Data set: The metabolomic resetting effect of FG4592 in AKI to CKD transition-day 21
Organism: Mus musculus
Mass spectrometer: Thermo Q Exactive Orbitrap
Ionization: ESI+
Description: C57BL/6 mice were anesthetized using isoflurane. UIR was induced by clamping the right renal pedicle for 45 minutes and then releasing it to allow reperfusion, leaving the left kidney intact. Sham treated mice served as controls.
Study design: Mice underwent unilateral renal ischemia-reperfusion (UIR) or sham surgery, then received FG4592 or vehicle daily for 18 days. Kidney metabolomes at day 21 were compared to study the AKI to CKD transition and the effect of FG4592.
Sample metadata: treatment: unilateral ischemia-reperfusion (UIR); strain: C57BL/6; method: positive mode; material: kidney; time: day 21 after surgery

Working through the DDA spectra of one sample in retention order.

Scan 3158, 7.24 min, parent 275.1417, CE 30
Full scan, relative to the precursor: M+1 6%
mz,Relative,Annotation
275.1421,999,C12H23N2O3S+ (precursor)
132.0112,697,C4H6NO2S+
212.1100,653,C11H18NOS+
258.1152,652,C12H20NO3S+
154.1225,632,C9H16NO+
230.1201,342,
169.0678,327,C9H13OS+
126.1277,303,C8H16N+
229.1366,294,C11H21N2OS+
195.0837,285,C11H15OS+
135.0802,265,C9H11O+
97.0109,182,C5H5S+
151.0574,180,C9H11S+
86.0064,128,C3H4NS+
186.0945,126,C9H16NOS+
109.1013,101,C8H13+
137.0963,100,C9H13O+
93.0701,52,C7H9+
152.1067,52,C9H14NO+
171.1494,51,C9H19N2O+
177.0732,49,C11H13S+
97.0649,47,C6H9O+
95.0859,45,C7H11+
213.1135,42,
76.0220,42,C2H6NS+
122.9246,40,
229.9283,40,
141.0725,36,C8H13S+
Result: Likely formula C12H22N2O3S ([M+H]+, ion C12H23N2O3S+). Class: Carboxylic acids and derivatives. Estimated probability 0.80.
Ranked candidates for C12H22N2O3S [M+H]+: NC(=O)CCCCCCCC1NC(C(=O)O)CS1 (in silico) 13%; other 87%

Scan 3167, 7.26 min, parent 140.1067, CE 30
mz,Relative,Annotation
100.0759,999,C5H10NO+
140.1068,380,C8H14NO+ (precursor)
98.9844,294,
98.0603,169,C5H8NO+
108.0810,116,C7H10N+
94.0654,70,C6H8N+
Result: The ion is C8H14NO+. Estimated probability 0.99.

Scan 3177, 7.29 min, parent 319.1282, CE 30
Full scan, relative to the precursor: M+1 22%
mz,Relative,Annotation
188.0703,999,C11H10NO2+
146.0598,299,C9H8NO+
132.0806,181,C9H10N+
60.0814,141,C3H10N+
86.0971,87,C5H12N+
273.1234,84,C15H17N2O3+
136.0759,82,C8H10NO+
85.0290,73,C4H5O2+
157.0860,66,C8H13O3+
213.1066,63,
Result: Likely formula C16H18N2O5 ([M+H]+, ion C16H19N2O5+). Estimated probability 0.80.
Ranked candidates for C16H18N2O5 [M+H]+: COC(=O)CCC(=O)NC(Cc1c[nH]c2ccccc12)C(=O)O 14%; O=C(O)CCCC(=O)NC(Cc1c[nH]c2ccccc12)C(=O)O (in silico) 3%; other 83%

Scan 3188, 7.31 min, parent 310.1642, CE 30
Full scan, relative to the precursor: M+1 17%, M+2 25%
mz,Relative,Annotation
85.0288,999,C4H5O2+
121.0648,226,C8H9O+
310.1642,202,C16H24NO5+ (precursor)
251.0913,119,C13H15O5+
60.0815,99,C3H10N+
Result: The ion is C16H24NO5+. Class: Fatty Acyls. Estimated probability 0.99.

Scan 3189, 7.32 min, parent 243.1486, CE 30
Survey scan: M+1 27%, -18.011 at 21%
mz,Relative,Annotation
184.0756,999,C12H10NO+
60.0815,374,C3H10N+
156.0806,330,C11H10N+
197.1284,167,
86.0968,114,C5H12N+
126.0219,105,
185.0793,65,
129.0651,59,
91.0545,45,C7H7+
84.0448,43,C4H6NO+
Result: Formula C15H18N2O ([M+H]+), rings plus double bonds: 8. No structure assigned.

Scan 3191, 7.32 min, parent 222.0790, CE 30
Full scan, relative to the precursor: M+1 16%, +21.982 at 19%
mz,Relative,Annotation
104.0530,999,C4H10NS+
174.0758,988,C7H12NO4+
128.0705,684,C6H10NO2+
149.0231,498,
61.0113,284,C2H5S+
150.0582,261,C5H12NO2S+
176.0737,258,C7H14NO2S+
56.0502,234,C3H6N+
203.1023,196,
104.1072,189,C5H14NO+
133.0317,183,C5H9O2S+
102.0552,126,C4H8NO2+
162.0758,69,C6H12NO4+
178.1221,55,
130.0497,54,C5H8NO3+
110.0602,46,C6H8NO+
57.0706,44,C4H9+
58.0658,44,C3H8N+
163.0750,42,
84.0448,41,C4H6NO+
163.0388,40,
Result: Likely formula C8H15NO4S ([M+H]+, ion C8H16NO4S+). Class: Carboxylic acids and derivatives. Estimated probability 1.00.
Ranked candidates for C8H15NO4S [M+H]+: N-lactoyl-Methionine, CSCCC(NC(=O)C(C)O)C(=O)O 10%; other 90%

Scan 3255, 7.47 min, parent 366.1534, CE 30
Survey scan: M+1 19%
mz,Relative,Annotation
190.1225,999,C12H16NO+
191.1258,76,
366.1544,62,C18H24NO7+ (precursor)
174.0914,47,C11H12NO+
Result: Likely formula C18H23NO7 ([M+H]+, ion C18H24NO7+). Estimated probability 0.93.

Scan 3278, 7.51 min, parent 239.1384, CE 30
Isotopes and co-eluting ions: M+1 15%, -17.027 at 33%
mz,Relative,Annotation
134.0963,999,C9H12N+
197.1286,379,C10H17N2O2+
239.1380,68,C12H19N2O3+ (precursor)
135.1000,47,
89.0601,46,
130.0862,45,C6H12NO2+
84.0812,43,C5H10N+
Result: Likely formula C12H18N2O3 ([M+H]+, ion C12H19N2O3+). Class: Carboxylic acids and derivatives. Estimated probability 0.98.
Ranked candidates for C12H18N2O3 [M+H]+: CC(=O)NC(CCCCn1cccc1)C(=O)O (in silico) 13%; CC(=O)c1cccn1CCCCC(N)C(=O)O (in silico) 6%; other 81%

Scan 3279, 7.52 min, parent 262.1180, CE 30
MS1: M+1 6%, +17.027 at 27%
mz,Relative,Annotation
216.1130,999,C12H14N3O+
262.1180,847,C13H16N3O3+ (precursor)
120.0807,828,C8H10N+
116.0707,707,C5H10NO2+
87.0557,195,C3H7N2O+
173.1071,161,C11H13N2+
219.1125,111,C12H15N2O2+
131.0490,91,C9H7O+
217.1166,77,
70.0657,73,C4H8N+
113.0586,68,
132.0115,56,
91.0543,50,C7H7+
Result: Likely formula C13H15N3O3 ([M+H]+, ion C13H16N3O3+). Class: Carboxylic acids and derivatives. Estimated probability 0.86.

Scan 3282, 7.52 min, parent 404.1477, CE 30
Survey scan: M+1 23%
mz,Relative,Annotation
116.0707,999,C5H10NO2+
146.0633,296,C6H12NOS+
174.0581,247,C7H12NO2S+
231.0973,226,C9H15N2O5+
70.0657,221,C4H8N+
196.0600,204,C9H10NO4+
104.0530,156,C4H10NS+
213.0867,151,C9H13N2O4+
88.0396,126,C3H6NO2+
171.0763,117,C7H11N2O3+
98.0602,65,C5H8NO+
185.0920,41,C8H13N2O3+
86.0967,41,C5H12N+
Result: Likely formula C16H25N3O7S ([M+H]+, ion C16H26N3O7S+). Class: Carboxylic acids and derivatives. Estimated probability 1.00.
Ranked candidates for C16H25N3O7S [M+H]+: CSCCC(NC(C)=O)C(=O)NC(CC(=O)O)C(=O)N1CCCC1C(=O)O (in silico) 22%; other 78%

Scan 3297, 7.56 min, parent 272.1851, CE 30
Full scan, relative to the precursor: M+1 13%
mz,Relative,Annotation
58.0658,999,C3H8N+
272.1852,684,C14H26NO4+ (precursor)
123.1168,306,C9H15+
140.1430,95,C9H18N+
84.0811,62,C5H10N+
81.0703,48,C6H9+
115.0387,47,C5H7O3+
Result: The ion is C14H26NO4+. Class: Fatty Acyls. Estimated probability 1.00.

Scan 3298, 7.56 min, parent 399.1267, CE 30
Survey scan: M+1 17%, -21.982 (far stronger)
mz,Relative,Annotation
399.1268,999,C17H20N4NaO6+ (precursor)
279.0847,155,
356.1213,75,C16H19N3NaO5+
70.0656,70,
382.0996,43,
265.0676,29,C11H14NaO6+
86.0967,26,
143.0316,14,C4H8NaO4+
129.0542,13,
71.0860,10,
84.0811,10,
156.0765,9,
72.0813,7,
102.0913,7,
120.0805,7,
240.0735,7,
228.0287,7,
253.9198,7,
84.0449,6,
Result: Tentative: Riboflavin (C17H20N4O6, [M+Na]+), Cc1cc2nc3c(=O)[nH]c(=O)nc-3n(CC(O)C(O)C(O)CO)c2cc1C, or a close isomer. Class: Organoheterocyclic compounds > Pteridines and derivatives.

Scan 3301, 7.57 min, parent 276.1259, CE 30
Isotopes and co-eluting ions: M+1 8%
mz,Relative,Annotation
163.0750,999,C10H11O2+
181.0855,946,C10H13O3+
135.0803,485,C9H11O+
199.0966,354,C10H15O4+
259.0971,239,
153.0904,237,C9H13O2+
126.1278,189,
121.0648,172,C8H9O+
93.0703,149,C7H9+
214.0708,140,
160.0606,111,C6H10NO4+
59.0736,49,
216.1021,44,
182.0895,43,
117.0701,41,C9H9+
Result: Likely formula C12H18O4S ([M+NH4]+, ion C12H22NO4S+). Estimated probability 0.90.

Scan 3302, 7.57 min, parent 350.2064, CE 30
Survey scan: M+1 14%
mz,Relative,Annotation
60.0815,999,C3H10N+
247.1073,985,C13H15N2O3+
350.2063,954,C18H28N3O4+ (precursor)
201.1019,774,C12H13N2O+
98.0602,559,C5H8NO+
166.0864,470,C9H12NO2+
291.1327,459,
116.0705,418,C5H10NO2+
70.0660,313,C4H8N+
253.1167,294,
245.1286,248,C14H17N2O2+
120.0813,184,C8H10N+
207.1127,77,C11H15N2O2+
72.0817,75,C4H10N+
154.0472,57,
219.2794,53,
136.0627,47,
110.9621,43,
206.0491,41,
105.0290,40,C2H5N2O3+
Result: Ion C18H28N3O4+; neutral C18H27N3O4, RDBE 7; structure open.

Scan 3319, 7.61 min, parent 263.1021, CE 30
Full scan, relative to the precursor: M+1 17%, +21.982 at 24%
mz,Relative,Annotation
157.0759,999,C10H9N2+
175.0864,553,C10H11N2O+
221.0917,332,C11H13N2O3+
203.0813,222,C11H11N2O2+
116.0707,179,C5H10NO2+
120.0809,130,C8H10N+
158.0598,79,C10H8NO+
158.0793,66,
217.0966,60,C12H13N2O2+
245.0922,56,C13H13N2O3+
130.0647,49,C9H8N+
Result: Likely formula C13H14N2O4 ([M+H]+, ion C13H15N2O4+). Class: Indoles and derivatives. Estimated probability 0.99.
Ranked candidates for C13H14N2O4 [M+H]+: CC(=O)N1C(C(=O)O)CC2(O)c3ccccc3NC12 40%; 2-acetamido-3-(2-oxo-1,3-dihydroindol-3-yl)propanoic acid, CC(=O)NC(CC1C(=O)Nc2ccccc21)C(=O)O 16%; other 44%

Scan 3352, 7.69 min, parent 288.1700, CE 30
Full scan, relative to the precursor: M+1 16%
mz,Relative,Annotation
229.0967,999,C13H13N2O2+
60.0814,384,C3H10N+
156.0806,212,C11H10N+
183.0914,185,C12H11N2+
230.1000,97,
168.0805,87,C12H10N+
288.1701,81,C16H22N3O2+ (precursor)
Result: Likely formula C16H22N3O2 ([M]+, ion C16H22N3O2+). Estimated probability 0.81.
Ranked candidates for C16H22N3O2 [M]+: C[N+](C)(C)CC1NC(C(=O)O)Cc2c1[nH]c1ccccc21 (in silico) 20%; other 80%

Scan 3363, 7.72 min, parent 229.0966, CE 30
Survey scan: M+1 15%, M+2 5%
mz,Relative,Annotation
229.0968,999,C13H13N2O2+ (precursor)
156.0806,450,C11H10N+
183.0915,398,C12H11N2+
168.0805,215,C12H10N+
181.9502,84,
184.0952,45,
144.0804,42,C10H10N+
185.1074,41,C12H13N2+
146.9609,33,
147.1171,29,
183.1123,28,
Result: The ion is C13H13N2O2+. Estimated probability 1.00.

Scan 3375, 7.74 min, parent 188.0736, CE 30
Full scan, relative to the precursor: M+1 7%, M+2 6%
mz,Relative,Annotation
188.0736,999,C8H14NO2S+ (precursor)
84.0811,663,C5H10N+
142.0683,427,C7H12NS+
105.0006,160,C3H5O2S+
86.9902,126,C3H3OS+
58.9956,58,C2H3S+
57.0706,51,C4H9+
86.0062,47,C3H4NS+
88.0219,43,C3H6NS+
146.0597,39,
Result: The ion is C8H14NO2S+. Class: Carboxylic acids and derivatives. Estimated probability 0.98.

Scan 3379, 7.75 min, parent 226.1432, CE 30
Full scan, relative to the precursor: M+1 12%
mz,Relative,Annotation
109.1013,999,C8H13+
76.0398,391,C2H6NO2+
123.1168,367,C9H15+
180.1380,142,C11H18NO+
151.1115,118,C10H15O+
226.1415,91,C12H20NO3+ (precursor)
69.0704,88,
158.0810,82,
81.0703,72,C6H9+
170.0808,62,
133.1009,47,C10H13+
110.1046,47,
107.0857,47,C8H11+
112.0757,42,
67.0548,40,C5H7+
Result: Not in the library, but it fragments like *N=CC(=O)O with * = one 8:1 acyl chain offset by +28.0313 = +C2H4. Likely C12H19NO3, observed as [M+H]+. Treat the relationship as a lead only.

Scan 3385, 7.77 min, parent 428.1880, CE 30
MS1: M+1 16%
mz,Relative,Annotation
248.1253,999,C12H19NNaO3+
203.0523,133,C6H12NaO6+
250.1409,127,C12H21NNaO3+
428.1893,113,C18H31NNaO9+ (precursor)
249.1287,86,
136.0618,72,
70.0659,40,C4H8N+
Result: Likely formula C18H31NO9 ([M+Na]+, ion C18H31NNaO9+). Estimated probability 0.91.

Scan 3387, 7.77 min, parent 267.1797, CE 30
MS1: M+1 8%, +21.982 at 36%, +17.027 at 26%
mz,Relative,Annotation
89.0600,999,C4H9O2+
136.0616,934,
59.0498,495,C3H7O+
103.0756,224,C5H11O2+
123.1170,107,C9H15+
102.0915,104,
109.1013,101,C8H13+
226.1432,85,
147.1014,80,C7H15O3+
180.1018,79,
81.0703,41,C6H9+
202.1070,41,
Result: Likely formula C12H26O6 ([M+H]+, ion C12H27O6+). Class: Organooxygen compounds. Estimated probability 0.98.

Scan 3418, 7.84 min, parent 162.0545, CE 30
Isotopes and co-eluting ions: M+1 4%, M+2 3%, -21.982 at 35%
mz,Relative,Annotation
105.0337,999,C7H5O+
162.0546,140,C9H8NO2+ (precursor)
134.0599,112,C8H8NO+
106.0370,53,
Result: The ion is C9H8NO2+. Estimated probability 0.99.
Ranked candidates: 2-phenyloxazol-5(4H)-one, O=C1CN=C(c2ccccc2)O1 as [M+H]+ 17%; Hippuric acid, O=C(O)CNC(=O)c1ccccc1 as [M+H-H2O]+ 5%; other 78%
